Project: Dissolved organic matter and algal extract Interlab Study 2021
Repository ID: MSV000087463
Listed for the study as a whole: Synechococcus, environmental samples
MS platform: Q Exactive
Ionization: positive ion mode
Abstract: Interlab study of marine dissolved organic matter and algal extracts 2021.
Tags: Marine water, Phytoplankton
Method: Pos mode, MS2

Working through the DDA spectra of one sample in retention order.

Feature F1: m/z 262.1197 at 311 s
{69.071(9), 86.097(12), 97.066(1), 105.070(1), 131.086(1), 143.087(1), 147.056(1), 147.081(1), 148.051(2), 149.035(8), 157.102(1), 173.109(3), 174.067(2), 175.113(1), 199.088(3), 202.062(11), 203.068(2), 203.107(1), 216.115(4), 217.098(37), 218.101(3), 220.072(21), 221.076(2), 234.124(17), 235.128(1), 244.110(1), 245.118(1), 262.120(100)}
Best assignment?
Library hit: Imazapyr; C13H15N3O3; [M+H]+; CC(C)C1(C)N=C(c2ncccc2C(=O)O)NC1=O. Regioisomers cannot be ruled out by MS2.
Peak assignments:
262.120 = C13H16N3O3+ (precursor)
244.110 = C13H14N3O2+
234.124 = C12H16N3O2+
220.072 = C10H10N3O3+
217.098 = C12H13N2O2+
216.115 = C12H14N3O+
202.062 = C10H8N3O2+
199.088 = C12H11N2O+
174.067 = C9H8N3O+
173.109 = C11H13N2+
149.035 = C7H5N2O2+
148.051 = C7H6N3O+
147.056 = C8H7N2O+
97.066 = C6H9O+
86.097 = C5H12N+
69.071 = C5H9+

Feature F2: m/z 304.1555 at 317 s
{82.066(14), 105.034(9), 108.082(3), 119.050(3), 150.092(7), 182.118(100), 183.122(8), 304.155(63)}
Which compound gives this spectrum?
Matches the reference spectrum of Cocaine. Formula C17H21NO4, ion [M+H]+, structure COC(=O)C1C(OC(=O)c2ccccc2)CC2CCC1N2C.
Peak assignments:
304.155 = C17H22NO4+ (precursor)
182.118 = C10H16NO2+ (piece *C1CC2CCC(C1C(=O)OC)N2C)
150.092 = C9H12NO+
119.050 = C8H7O+
108.082 = C7H10N+
105.034 = C7H5O+ benzoyl
82.066 = C5H8N+

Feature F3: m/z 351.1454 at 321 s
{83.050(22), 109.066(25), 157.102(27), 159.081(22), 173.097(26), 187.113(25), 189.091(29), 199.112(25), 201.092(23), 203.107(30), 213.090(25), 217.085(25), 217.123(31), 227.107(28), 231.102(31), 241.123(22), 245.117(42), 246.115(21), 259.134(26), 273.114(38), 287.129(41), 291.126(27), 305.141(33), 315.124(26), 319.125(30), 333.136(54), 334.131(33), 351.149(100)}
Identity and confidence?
Ion C18H23O7+, likely [M+H]+ of C18H22O7; structure open. Estimated probability 0.91.
Peak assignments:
351.149 = C18H23O7+ (precursor)
333.136 = C18H21O6+
315.124 = C18H19O5+
305.141 = C17H21O5+
291.126 = C16H19O5+
287.129 = C17H19O4+
273.114 = C16H17O4+
259.134 = C16H19O3+
245.117 = C15H17O3+
241.123 = C16H17O2+
231.102 = C14H15O3+
227.107 = C15H15O2+
217.123 = C14H17O2+
217.085 = C13H13O3+
213.090 = C14H13O2+
203.107 = C13H15O2+
201.092 = C13H13O2+
199.112 = C14H15O+
189.091 = C12H13O2+
187.113 = C13H15O+
173.097 = C12H13O+
159.081 = C11H11O+
157.102 = C12H13+
109.066 = C7H9O+
83.050 = C5H7O+
Possible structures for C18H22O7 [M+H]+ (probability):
CCc1oc(=O)cc2c1CC1OC(=O)C3(C)C(O)C(O)C(O)C2(C)C13 (0.06)
CC1C(=O)OC2CC34C5CC(C(C)(C)C)C3C(=O)OC4(C(=O)O5)C21O (0.06)
none of these (0.88)

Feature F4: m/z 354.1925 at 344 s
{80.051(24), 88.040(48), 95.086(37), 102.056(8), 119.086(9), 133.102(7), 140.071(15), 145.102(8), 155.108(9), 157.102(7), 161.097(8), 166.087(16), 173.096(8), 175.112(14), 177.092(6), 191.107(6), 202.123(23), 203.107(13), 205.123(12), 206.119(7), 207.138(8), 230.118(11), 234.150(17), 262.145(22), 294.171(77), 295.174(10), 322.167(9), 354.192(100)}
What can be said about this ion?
Ion C18H28NO6+, likely [M+H]+ of C18H27NO6; structure open. Estimated probability 0.97.
Peak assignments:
354.192 = C18H28NO6+ (precursor)
322.167 = C17H24NO5+
294.171 = C16H24NO4+
262.145 = C15H20NO3+
234.150 = C14H20NO2+
207.138 = C13H19O2+
206.119 = C12H16NO2+
205.123 = C13H17O2+
203.107 = C13H15O2+
202.123 = C13H16NO+
191.107 = C12H15O2+
177.092 = C11H13O2+
175.112 = C12H15O+
173.096 = C12H13O+
166.087 = C9H12NO2+
161.097 = C11H13O+
157.102 = C12H13+
155.108 = C9H15O2+
145.102 = C11H13+
140.071 = C7H10NO2+
119.086 = C9H11+
102.056 = C4H8NO2+
95.086 = C7H11+
88.040 = C3H6NO2+
80.051 = C5H6N+
Possible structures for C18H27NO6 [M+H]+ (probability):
COC(=O)CC1C(C(C)=CC=CC(C)C(=O)OC)CNC1C(=O)OC (in silico) (0.14)
none of these (0.86)

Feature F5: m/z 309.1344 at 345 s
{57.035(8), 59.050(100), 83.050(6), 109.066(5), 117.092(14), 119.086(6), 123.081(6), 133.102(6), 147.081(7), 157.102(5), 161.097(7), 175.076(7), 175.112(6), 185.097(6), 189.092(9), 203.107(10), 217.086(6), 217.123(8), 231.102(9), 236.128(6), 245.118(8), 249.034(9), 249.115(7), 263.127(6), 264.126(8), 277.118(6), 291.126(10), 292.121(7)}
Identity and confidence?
Ion C16H21O6+, likely [M+H]+ of C16H20O6; structure open. Estimated probability 0.92.
Peak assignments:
291.126 = C16H19O5+
263.127 = C15H19O4+
249.115 = C14H17O4+
245.118 = C15H17O3+
231.102 = C14H15O3+
217.123 = C14H17O2+
217.086 = C13H13O3+
203.107 = C13H15O2+
189.092 = C12H13O2+
185.097 = C13H13O+
175.112 = C12H15O+
175.076 = C11H11O2+
161.097 = C11H13O+
157.102 = C12H13+
147.081 = C10H11O+
119.086 = C9H11+
117.092 = C6H13O2+
109.066 = C7H9O+
83.050 = C5H7O+
59.050 = C3H7O+
57.035 = C3H5O+

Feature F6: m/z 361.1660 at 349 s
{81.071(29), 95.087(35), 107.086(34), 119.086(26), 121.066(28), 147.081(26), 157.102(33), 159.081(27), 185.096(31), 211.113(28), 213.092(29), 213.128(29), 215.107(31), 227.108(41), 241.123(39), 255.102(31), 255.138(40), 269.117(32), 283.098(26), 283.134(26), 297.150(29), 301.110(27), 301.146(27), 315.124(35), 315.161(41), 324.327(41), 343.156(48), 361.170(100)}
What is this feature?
The ion is C20H25O6+. Estimated probability 1.00.
Peak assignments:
361.170 = C20H25O6+ (precursor)
343.156 = C20H23O5+
315.161 = C19H23O4+
315.124 = C18H19O5+
301.146 = C18H21O4+
301.110 = C17H17O5+
297.150 = C19H21O3+
283.134 = C18H19O3+
283.098 = C17H15O4+
269.117 = C17H17O3+
255.138 = C17H19O2+
255.102 = C16H15O3+
241.123 = C16H17O2+
227.108 = C15H15O2+
215.107 = C14H15O2+
213.128 = C15H17O+
213.092 = C14H13O2+
211.113 = C15H15O+
185.096 = C13H13O+
159.081 = C11H11O+
157.102 = C12H13+
147.081 = C10H11O+
121.066 = C8H9O+
119.086 = C9H11+
107.086 = C8H11+
95.087 = C7H11+
81.071 = C6H9+

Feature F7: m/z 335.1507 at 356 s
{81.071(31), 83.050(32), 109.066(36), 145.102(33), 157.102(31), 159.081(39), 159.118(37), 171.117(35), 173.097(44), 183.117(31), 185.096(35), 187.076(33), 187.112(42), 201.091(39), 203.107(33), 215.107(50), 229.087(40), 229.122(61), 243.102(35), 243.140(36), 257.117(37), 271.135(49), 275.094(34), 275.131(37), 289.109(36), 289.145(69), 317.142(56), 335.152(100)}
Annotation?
The ion is C18H23O6+. Estimated probability 1.00.
Peak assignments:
335.152 = C18H23O6+ (precursor)
317.142 = C18H21O5+
289.145 = C17H21O4+
289.109 = C16H17O5+
275.131 = C16H19O4+
275.094 = C15H15O5+
271.135 = C17H19O3+
257.117 = C16H17O3+
243.140 = C16H19O2+
243.102 = C15H15O3+
229.122 = C15H17O2+
229.087 = C14H13O3+
215.107 = C14H15O2+
203.107 = C13H15O2+
201.091 = C13H13O2+
187.112 = C13H15O+
187.076 = C12H11O2+
185.096 = C13H13O+
183.117 = C14H15+
173.097 = C12H13O+
171.117 = C13H15+
159.118 = C12H15+
159.081 = C11H11O+
157.102 = C12H13+
145.102 = C11H13+
109.066 = C7H9O+
83.050 = C5H7O+
81.071 = C6H9+

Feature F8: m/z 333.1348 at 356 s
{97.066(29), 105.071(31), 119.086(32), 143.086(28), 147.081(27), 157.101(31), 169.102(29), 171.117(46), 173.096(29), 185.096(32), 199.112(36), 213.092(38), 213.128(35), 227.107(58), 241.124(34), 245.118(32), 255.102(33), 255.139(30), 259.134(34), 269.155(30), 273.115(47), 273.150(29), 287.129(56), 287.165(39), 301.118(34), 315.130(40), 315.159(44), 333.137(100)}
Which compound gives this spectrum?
The ion is C18H21O6+. Estimated probability 0.97.
Peak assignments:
333.137 = C18H21O6+ (precursor)
287.129 = C17H19O4+
273.115 = C16H17O4+
259.134 = C16H19O3+
255.139 = C17H19O2+
255.102 = C16H15O3+
245.118 = C15H17O3+
241.124 = C16H17O2+
227.107 = C15H15O2+
213.128 = C15H17O+
213.092 = C14H13O2+
199.112 = C14H15O+
185.096 = C13H13O+
173.096 = C12H13O+
171.117 = C13H15+
169.102 = C13H13+
157.101 = C12H13+
147.081 = C10H11O+
143.086 = C11H11+
119.086 = C9H11+
105.071 = C8H9+
97.066 = C6H9O+

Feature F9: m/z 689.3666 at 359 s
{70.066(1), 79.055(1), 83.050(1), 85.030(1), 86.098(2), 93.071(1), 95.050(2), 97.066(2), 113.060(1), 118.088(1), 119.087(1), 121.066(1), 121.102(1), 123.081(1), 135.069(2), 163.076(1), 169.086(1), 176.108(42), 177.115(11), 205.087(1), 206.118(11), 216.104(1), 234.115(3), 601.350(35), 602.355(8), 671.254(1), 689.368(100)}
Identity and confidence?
No confident match or formula.

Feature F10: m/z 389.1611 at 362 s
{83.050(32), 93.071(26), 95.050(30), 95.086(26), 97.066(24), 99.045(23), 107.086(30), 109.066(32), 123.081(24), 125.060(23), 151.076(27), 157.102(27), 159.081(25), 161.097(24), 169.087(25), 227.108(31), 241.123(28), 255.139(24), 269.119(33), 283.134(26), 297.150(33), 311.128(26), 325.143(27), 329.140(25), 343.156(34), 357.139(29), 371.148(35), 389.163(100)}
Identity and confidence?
The ion is C21H25O7+. Estimated probability 0.92.
Peak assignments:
389.163 = C21H25O7+ (precursor)
371.148 = C21H23O6+
357.139 = C20H21O6+
343.156 = C20H23O5+
329.140 = C19H21O5+
325.143 = C20H21O4+
311.128 = C19H19O4+
297.150 = C19H21O3+
283.134 = C18H19O3+
269.119 = C17H17O3+
255.139 = C17H19O2+
241.123 = C16H17O2+
227.108 = C15H15O2+
169.087 = C9H13O3+
161.097 = C11H13O+
159.081 = C11H11O+
157.102 = C12H13+
151.076 = C9H11O2+
125.060 = C7H9O2+
109.066 = C7H9O+
107.086 = C8H11+
99.045 = C5H7O2+
97.066 = C6H9O+
95.086 = C7H11+
95.050 = C6H7O+
93.071 = C7H9+
83.050 = C5H7O+

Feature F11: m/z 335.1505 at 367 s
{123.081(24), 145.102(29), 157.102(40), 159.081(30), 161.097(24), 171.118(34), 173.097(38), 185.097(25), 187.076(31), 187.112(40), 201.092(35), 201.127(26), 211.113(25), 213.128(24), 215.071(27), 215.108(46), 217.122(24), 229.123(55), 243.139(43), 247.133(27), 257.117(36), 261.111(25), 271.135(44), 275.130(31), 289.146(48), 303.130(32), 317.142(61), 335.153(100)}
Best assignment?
The ion is C18H23O6+. Estimated probability 1.00.
Peak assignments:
335.153 = C18H23O6+ (precursor)
317.142 = C18H21O5+
289.146 = C17H21O4+
275.130 = C16H19O4+
271.135 = C17H19O3+
261.111 = C15H17O4+
257.117 = C16H17O3+
247.133 = C15H19O3+
243.139 = C16H19O2+
229.123 = C15H17O2+
217.122 = C14H17O2+
215.108 = C14H15O2+
215.071 = C13H11O3+
213.128 = C15H17O+
211.113 = C15H15O+
201.127 = C14H17O+
201.092 = C13H13O2+
187.112 = C13H15O+
187.076 = C12H11O2+
185.097 = C13H13O+
173.097 = C12H13O+
171.118 = C13H15+
161.097 = C11H13O+
159.081 = C11H11O+
157.102 = C12H13+
145.102 = C11H13+

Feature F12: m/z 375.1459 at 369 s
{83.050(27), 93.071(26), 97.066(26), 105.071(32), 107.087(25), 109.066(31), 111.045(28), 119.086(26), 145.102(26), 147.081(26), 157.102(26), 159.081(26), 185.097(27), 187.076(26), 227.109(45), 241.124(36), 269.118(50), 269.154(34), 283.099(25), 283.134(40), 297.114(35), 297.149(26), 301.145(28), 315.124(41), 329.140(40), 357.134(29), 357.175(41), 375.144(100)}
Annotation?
Ion C20H23O7+, likely [M+H]+ of C20H22O7; structure open. Estimated probability 0.91.
Peak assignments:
375.144 = C20H23O7+ (precursor)
357.134 = C20H21O6+
329.140 = C19H21O5+
315.124 = C18H19O5+
301.145 = C18H21O4+
297.149 = C19H21O3+
297.114 = C18H17O4+
283.134 = C18H19O3+
283.099 = C17H15O4+
269.154 = C18H21O2+
269.118 = C17H17O3+
241.124 = C16H17O2+
227.109 = C15H15O2+
187.076 = C12H11O2+
185.097 = C13H13O+
159.081 = C11H11O+
157.102 = C12H13+
147.081 = C10H11O+
145.102 = C11H13+
119.086 = C9H11+
111.045 = C6H7O2+
109.066 = C7H9O+
107.087 = C8H11+
105.071 = C8H9+
97.066 = C6H9O+
93.071 = C7H9+
83.050 = C5H7O+

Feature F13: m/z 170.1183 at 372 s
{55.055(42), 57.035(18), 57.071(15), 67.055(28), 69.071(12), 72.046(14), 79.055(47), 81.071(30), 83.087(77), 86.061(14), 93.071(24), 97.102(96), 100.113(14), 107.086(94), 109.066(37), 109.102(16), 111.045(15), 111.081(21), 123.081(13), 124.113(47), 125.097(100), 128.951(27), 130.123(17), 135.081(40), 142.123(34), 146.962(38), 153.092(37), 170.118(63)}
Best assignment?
The ion is C9H16NO2+. Possibly formed in the source. Estimated probability 1.00.
Peak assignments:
170.118 = C9H16NO2+ (precursor)
153.092 = C9H13O2+
142.123 = C8H16NO+
135.081 = C9H11O+
125.097 = C8H13O+
124.113 = C8H14N+
111.081 = C7H11O+
111.045 = C6H7O2+
109.102 = C8H13+
109.066 = C7H9O+
107.086 = C8H11+
100.113 = C6H14N+
97.102 = C7H13+
93.071 = C7H9+
86.061 = C4H8NO+
83.087 = C6H11+
81.071 = C6H9+
79.055 = C6H7+
72.046 = C3H6NO+
69.071 = C5H9+
67.055 = C5H7+
57.071 = C4H9+
57.035 = C3H5O+
55.055 = C4H7+

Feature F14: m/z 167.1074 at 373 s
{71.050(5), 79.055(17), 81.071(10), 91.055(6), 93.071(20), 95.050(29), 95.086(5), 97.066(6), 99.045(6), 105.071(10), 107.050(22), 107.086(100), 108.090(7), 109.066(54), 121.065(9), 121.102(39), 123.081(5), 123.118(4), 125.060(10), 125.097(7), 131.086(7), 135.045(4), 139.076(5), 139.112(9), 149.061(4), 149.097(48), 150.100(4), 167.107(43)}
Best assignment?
The ion is C10H15O2+. Estimated probability 1.00.
Peak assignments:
167.107 = C10H15O2+ (precursor)
149.097 = C10H13O+
139.112 = C9H15O+
139.076 = C8H11O2+
131.086 = C10H11+
125.097 = C8H13O+
125.060 = C7H9O2+
121.065 = C8H9O+
109.066 = C7H9O+
107.086 = C8H11+
107.050 = C7H7O+
105.071 = C8H9+
99.045 = C5H7O2+
97.066 = C6H9O+
95.086 = C7H11+
95.050 = C6H7O+
93.071 = C7H9+
91.055 = C7H7+
81.071 = C6H9+
79.055 = C6H7+
71.050 = C4H7O+

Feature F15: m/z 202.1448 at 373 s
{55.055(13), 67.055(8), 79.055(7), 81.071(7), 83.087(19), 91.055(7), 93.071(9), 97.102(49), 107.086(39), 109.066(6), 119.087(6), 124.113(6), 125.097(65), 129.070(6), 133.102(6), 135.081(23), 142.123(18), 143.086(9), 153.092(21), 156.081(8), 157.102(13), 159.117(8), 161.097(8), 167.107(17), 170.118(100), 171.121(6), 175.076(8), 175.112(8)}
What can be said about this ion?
Ion C10H20NO3+, likely [M+H]+ of C10H19NO3; structure open. Estimated probability 0.95.
Peak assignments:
170.118 = C9H16NO2+
167.107 = C10H15O2+
153.092 = C9H13O2+
142.123 = C8H16NO+
135.081 = C9H11O+
125.097 = C8H13O+
124.113 = C8H14N+
119.087 = C9H11+
109.066 = C7H9O+
107.086 = C8H11+
97.102 = C7H13+
93.071 = C7H9+
91.055 = C7H7+
83.087 = C6H11+
81.071 = C6H9+
79.055 = C6H7+
67.055 = C5H7+
55.055 = C4H7+
Possible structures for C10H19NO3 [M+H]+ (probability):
methyl 9-amino-9-oxononanoate, COC(=O)CCCCCCCC(N)=O (0.42)
10-amino-10-oxodecanoic acid, NC(=O)CCCCCCCCC(=O)O (0.03)
8-amino-3,6-dimethyl-8-oxooctanoic acid, CC(CCC(C)CC(=O)O)CC(N)=O (0.03)
none of these (0.52)

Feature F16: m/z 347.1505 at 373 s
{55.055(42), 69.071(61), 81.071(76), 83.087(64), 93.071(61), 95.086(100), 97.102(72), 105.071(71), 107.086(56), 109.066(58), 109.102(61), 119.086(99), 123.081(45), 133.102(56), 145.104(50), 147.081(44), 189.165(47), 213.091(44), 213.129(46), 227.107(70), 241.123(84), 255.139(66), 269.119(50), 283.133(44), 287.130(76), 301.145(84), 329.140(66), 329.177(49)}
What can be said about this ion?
Ion C19H23O6+, likely [M+H]+ of C19H22O6; structure open. Estimated probability 0.93.
Peak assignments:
329.140 = C19H21O5+
301.145 = C18H21O4+
287.130 = C17H19O4+
283.133 = C18H19O3+
269.119 = C17H17O3+
255.139 = C17H19O2+
241.123 = C16H17O2+
227.107 = C15H15O2+
213.129 = C15H17O+
213.091 = C14H13O2+
147.081 = C10H11O+
119.086 = C9H11+
109.102 = C8H13+
109.066 = C7H9O+
107.086 = C8H11+
105.071 = C8H9+
97.102 = C7H13+
95.086 = C7H11+
93.071 = C7H9+
83.087 = C6H11+
81.071 = C6H9+
69.071 = C5H9+
55.055 = C4H7+

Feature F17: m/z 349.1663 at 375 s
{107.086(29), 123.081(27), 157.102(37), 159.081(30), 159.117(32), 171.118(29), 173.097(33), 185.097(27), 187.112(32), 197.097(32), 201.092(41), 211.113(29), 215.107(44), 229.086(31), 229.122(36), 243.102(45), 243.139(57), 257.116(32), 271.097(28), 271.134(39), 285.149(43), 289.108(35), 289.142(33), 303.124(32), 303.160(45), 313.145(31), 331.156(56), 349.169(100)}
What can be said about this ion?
The ion is C19H25O6+. Estimated probability 1.00.
Peak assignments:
349.169 = C19H25O6+ (precursor)
331.156 = C19H23O5+
313.145 = C19H21O4+
303.160 = C18H23O4+
303.124 = C17H19O5+
289.142 = C17H21O4+
289.108 = C16H17O5+
285.149 = C18H21O3+
271.134 = C17H19O3+
271.097 = C16H15O4+
257.116 = C16H17O3+
243.139 = C16H19O2+
243.102 = C15H15O3+
229.122 = C15H17O2+
229.086 = C14H13O3+
215.107 = C14H15O2+
211.113 = C15H15O+
201.092 = C13H13O2+
197.097 = C14H13O+
187.112 = C13H15O+
185.097 = C13H13O+
173.097 = C12H13O+
171.118 = C13H15+
159.117 = C12H15+
159.081 = C11H11O+
157.102 = C12H13+
107.086 = C8H11+

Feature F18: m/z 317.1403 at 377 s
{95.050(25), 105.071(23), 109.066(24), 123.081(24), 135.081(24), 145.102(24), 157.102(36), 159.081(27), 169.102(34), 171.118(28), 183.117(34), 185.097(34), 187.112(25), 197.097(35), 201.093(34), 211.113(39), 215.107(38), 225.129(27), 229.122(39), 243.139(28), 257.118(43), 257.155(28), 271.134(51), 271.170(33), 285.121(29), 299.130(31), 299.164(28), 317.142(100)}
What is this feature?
The ion is C18H21O5+. Estimated probability 0.94.
Peak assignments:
317.142 = C18H21O5+ (precursor)
299.130 = C18H19O4+
271.134 = C17H19O3+
257.118 = C16H17O3+
243.139 = C16H19O2+
229.122 = C15H17O2+
225.129 = C16H17O+
215.107 = C14H15O2+
211.113 = C15H15O+
201.093 = C13H13O2+
197.097 = C14H13O+
187.112 = C13H15O+
185.097 = C13H13O+
183.117 = C14H15+
171.118 = C13H15+
169.102 = C13H13+
159.081 = C11H11O+
157.102 = C12H13+
145.102 = C11H13+
135.081 = C9H11O+
109.066 = C7H9O+
105.071 = C8H9+
95.050 = C6H7O+

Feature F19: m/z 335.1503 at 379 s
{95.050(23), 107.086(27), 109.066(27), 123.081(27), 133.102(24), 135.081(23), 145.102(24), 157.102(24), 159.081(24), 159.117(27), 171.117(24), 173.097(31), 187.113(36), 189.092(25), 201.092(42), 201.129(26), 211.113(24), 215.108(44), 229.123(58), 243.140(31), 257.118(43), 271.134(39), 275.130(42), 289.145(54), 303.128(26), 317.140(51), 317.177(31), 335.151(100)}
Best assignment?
The ion is C18H23O6+. Estimated probability 1.00.
Peak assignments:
335.151 = C18H23O6+ (precursor)
317.140 = C18H21O5+
289.145 = C17H21O4+
275.130 = C16H19O4+
271.134 = C17H19O3+
257.118 = C16H17O3+
243.140 = C16H19O2+
229.123 = C15H17O2+
215.108 = C14H15O2+
211.113 = C15H15O+
201.129 = C14H17O+
201.092 = C13H13O2+
189.092 = C12H13O2+
187.113 = C13H15O+
173.097 = C12H13O+
171.117 = C13H15+
159.117 = C12H15+
159.081 = C11H11O+
157.102 = C12H13+
145.102 = C11H13+
135.081 = C9H11O+
109.066 = C7H9O+
107.086 = C8H11+
95.050 = C6H7O+

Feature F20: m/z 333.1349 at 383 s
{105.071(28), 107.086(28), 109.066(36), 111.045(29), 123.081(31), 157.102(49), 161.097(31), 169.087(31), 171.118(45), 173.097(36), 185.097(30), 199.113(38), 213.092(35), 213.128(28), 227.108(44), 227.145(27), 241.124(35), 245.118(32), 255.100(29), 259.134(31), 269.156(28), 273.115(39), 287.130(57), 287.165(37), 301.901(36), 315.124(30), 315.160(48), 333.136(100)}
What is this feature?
The ion is C18H21O6+. Estimated probability 0.97.
Peak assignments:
333.136 = C18H21O6+ (precursor)
315.124 = C18H19O5+
287.130 = C17H19O4+
273.115 = C16H17O4+
259.134 = C16H19O3+
255.100 = C16H15O3+
245.118 = C15H17O3+
241.124 = C16H17O2+
227.145 = C16H19O+
227.108 = C15H15O2+
213.128 = C15H17O+
213.092 = C14H13O2+
199.113 = C14H15O+
185.097 = C13H13O+
173.097 = C12H13O+
171.118 = C13H15+
169.087 = C9H13O3+
161.097 = C11H13O+
157.102 = C12H13+
111.045 = C6H7O2+
109.066 = C7H9O+
107.086 = C8H11+
105.071 = C8H9+

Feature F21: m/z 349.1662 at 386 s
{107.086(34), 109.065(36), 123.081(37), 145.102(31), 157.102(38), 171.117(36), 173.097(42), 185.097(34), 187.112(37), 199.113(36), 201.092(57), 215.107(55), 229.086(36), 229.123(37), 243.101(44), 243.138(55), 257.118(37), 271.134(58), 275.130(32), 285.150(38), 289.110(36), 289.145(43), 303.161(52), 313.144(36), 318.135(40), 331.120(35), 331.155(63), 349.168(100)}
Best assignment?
The ion is C19H25O6+. Estimated probability 1.00.
Peak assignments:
349.168 = C19H25O6+ (precursor)
331.155 = C19H23O5+
313.144 = C19H21O4+
303.161 = C18H23O4+
289.145 = C17H21O4+
289.110 = C16H17O5+
285.150 = C18H21O3+
275.130 = C16H19O4+
271.134 = C17H19O3+
257.118 = C16H17O3+
243.138 = C16H19O2+
243.101 = C15H15O3+
229.123 = C15H17O2+
229.086 = C14H13O3+
215.107 = C14H15O2+
201.092 = C13H13O2+
199.113 = C14H15O+
187.112 = C13H15O+
185.097 = C13H13O+
173.097 = C12H13O+
171.117 = C13H15+
157.102 = C12H13+
145.102 = C11H13+
109.065 = C7H9O+
107.086 = C8H11+

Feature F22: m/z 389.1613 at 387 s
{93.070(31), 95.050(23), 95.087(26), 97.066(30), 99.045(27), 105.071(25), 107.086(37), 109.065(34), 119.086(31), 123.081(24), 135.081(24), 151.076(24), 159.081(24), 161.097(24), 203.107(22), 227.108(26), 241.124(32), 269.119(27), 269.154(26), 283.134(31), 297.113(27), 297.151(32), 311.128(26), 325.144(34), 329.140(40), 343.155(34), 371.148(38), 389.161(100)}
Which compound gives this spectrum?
The ion is C21H25O7+. Estimated probability 0.92.
Peak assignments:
389.161 = C21H25O7+ (precursor)
371.148 = C21H23O6+
343.155 = C20H23O5+
329.140 = C19H21O5+
325.144 = C20H21O4+
311.128 = C19H19O4+
297.151 = C19H21O3+
297.113 = C18H17O4+
283.134 = C18H19O3+
269.154 = C18H21O2+
269.119 = C17H17O3+
241.124 = C16H17O2+
227.108 = C15H15O2+
203.107 = C13H15O2+
161.097 = C11H13O+
159.081 = C11H11O+
151.076 = C9H11O2+
135.081 = C9H11O+
119.086 = C9H11+
109.065 = C7H9O+
107.086 = C8H11+
105.071 = C8H9+
99.045 = C5H7O2+
97.066 = C6H9O+
95.087 = C7H11+
95.050 = C6H7O+
93.070 = C7H9+
